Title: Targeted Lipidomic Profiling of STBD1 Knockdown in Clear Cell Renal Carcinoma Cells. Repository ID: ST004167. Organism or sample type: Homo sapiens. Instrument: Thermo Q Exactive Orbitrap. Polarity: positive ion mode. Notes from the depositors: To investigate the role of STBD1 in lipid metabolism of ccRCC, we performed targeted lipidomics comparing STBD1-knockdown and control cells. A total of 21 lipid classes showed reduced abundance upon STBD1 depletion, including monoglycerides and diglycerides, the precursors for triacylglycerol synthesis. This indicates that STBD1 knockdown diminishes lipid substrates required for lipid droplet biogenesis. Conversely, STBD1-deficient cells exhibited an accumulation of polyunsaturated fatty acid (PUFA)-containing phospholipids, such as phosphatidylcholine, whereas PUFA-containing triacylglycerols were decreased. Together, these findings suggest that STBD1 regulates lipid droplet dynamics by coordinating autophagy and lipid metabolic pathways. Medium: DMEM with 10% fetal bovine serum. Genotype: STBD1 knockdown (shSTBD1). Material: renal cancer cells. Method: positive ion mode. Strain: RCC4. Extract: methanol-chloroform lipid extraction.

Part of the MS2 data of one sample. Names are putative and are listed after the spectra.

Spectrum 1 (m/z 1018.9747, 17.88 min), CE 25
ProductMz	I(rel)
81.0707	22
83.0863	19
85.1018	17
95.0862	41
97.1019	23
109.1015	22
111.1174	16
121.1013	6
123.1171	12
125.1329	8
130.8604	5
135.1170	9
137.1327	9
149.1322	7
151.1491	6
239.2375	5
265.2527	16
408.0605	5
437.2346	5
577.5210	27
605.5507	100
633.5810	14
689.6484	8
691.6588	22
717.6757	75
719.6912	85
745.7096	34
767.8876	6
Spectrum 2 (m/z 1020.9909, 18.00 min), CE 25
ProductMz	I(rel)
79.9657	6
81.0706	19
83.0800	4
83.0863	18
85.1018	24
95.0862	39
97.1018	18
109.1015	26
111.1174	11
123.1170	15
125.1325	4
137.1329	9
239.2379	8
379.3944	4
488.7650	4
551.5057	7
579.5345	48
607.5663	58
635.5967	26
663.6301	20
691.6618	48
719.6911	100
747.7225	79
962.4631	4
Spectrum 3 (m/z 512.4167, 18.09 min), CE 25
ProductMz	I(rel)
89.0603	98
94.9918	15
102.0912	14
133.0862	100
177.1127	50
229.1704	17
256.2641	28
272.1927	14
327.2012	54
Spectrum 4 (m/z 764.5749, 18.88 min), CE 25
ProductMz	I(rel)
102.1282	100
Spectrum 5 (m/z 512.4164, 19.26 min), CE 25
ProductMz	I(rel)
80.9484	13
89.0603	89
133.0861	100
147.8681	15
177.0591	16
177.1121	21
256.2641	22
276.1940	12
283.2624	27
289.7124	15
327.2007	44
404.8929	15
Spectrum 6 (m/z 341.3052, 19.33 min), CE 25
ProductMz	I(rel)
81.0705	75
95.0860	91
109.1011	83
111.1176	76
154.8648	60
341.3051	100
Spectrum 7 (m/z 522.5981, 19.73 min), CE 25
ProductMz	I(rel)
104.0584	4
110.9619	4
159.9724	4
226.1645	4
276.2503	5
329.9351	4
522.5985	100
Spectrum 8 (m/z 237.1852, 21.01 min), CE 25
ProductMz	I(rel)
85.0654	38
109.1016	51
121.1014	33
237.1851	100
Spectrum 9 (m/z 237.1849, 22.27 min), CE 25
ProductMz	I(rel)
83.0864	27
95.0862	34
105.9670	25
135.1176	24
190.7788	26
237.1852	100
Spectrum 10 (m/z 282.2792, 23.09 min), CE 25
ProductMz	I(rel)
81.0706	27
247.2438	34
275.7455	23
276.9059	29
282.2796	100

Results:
1 (1018.9747): Level 3: TG 62:1 | C65H124O6 | [M+NH4]+.
Peak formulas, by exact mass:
745.7096 C49H93O4+
689.6484 C45H85O4+
577.5210 C37H69O4+
239.2375 C16H31O+
151.1491 C11H19+
137.1327 C10H17+
135.1170 C10H15+
125.1329 C9H17+
123.1171 C9H15+
121.1013 C9H13+
111.1174 C8H15+
109.1015 C8H13+
97.1019 C7H13+
95.0862 C7H11+
85.1018 C6H13+
83.0863 C6H11+
81.0707 C6H9+
2 (1020.9909): Level 3: TG 62:0 | C65H126O6 | [M+NH4]+. Sum composition; the individual chains are not resolved.
Peak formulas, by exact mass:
691.6618 C45H87O4+
663.6301 C43H83O4+
379.3944 C26H51O+
239.2379 C16H31O+
137.1329 C10H17+
123.1170 C9H15+
111.1174 C8H15+
109.1015 C8H13+
97.1018 C7H13+
95.0862 C7H11+
85.1018 C6H13+
83.0863 C6H11+
81.0706 C6H9+
3 (512.4167): Composition C26H58NO8+; not identified further. Likely class: Organooxygen compounds.
Peak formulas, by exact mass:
256.2641 C16H34NO+
177.1127 C8H17O4+
133.0862 C6H13O3+
89.0603 C4H9O2+
4 (764.5749): Unassigned.
5 (512.4164): Composition C26H58NO8+; not identified further. Likely class: Organooxygen compounds. (p = 0.99).
Peak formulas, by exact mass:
256.2641 C16H34NO+
177.1121 C8H17O4+
133.0861 C6H13O3+
89.0603 C4H9O2+
6 (341.3052): Composition C21H41O3+; not identified further. (p = 0.99).
Structure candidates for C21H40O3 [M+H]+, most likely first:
Glycidyl stearate, CCCCCCCCCCCCCCCCCC(=O)OCC1CO1 12%
none of these 88%
Peak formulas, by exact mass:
341.3051 C21H41O3+ precursor
111.1176 C8H15+
109.1011 C8H13+
95.0860 C7H11+
81.0705 C6H9+
7 (522.5981): No confident match or formula.
8 (237.1852): Composition C15H25O2+; not identified further. (p = 0.99).
Peak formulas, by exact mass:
237.1851 C15H25O2+ precursor
121.1014 C9H13+ loss of C6H12O2
109.1016 C8H13+ loss of C7H12O2
85.0654 C5H9O+ loss of C10H16O
9 (237.1849): Composition C15H25O2+; not identified further.
Structure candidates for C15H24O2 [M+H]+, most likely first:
Latia luciferin, CC(=COC=O)CCC1=C(C)CCCC1(C)C 27%
CC1=CCC(C(C)=COC(=O)CC(C)C)CC1 8%
ethyl 2,5,9-trimethyldeca-2,4,8-trienoate, CCOC(=O)C(C)=CC=C(C)CCC=C(C)C 4%
none of these 61%
Peak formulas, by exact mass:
237.1852 C15H25O2+ precursor
135.1176 C10H15+ loss of C5H10O2
95.0862 C7H11+ loss of C8H14O2
83.0864 C6H11+ loss of C9H14O2
10 (282.2792): Composition C18H36NO+; not identified further. (p = 0.98).
Peak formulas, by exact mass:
282.2796 C18H36NO+ precursor
247.2438 C18H31+ loss of H2O + NH3
81.0706 C6H9+
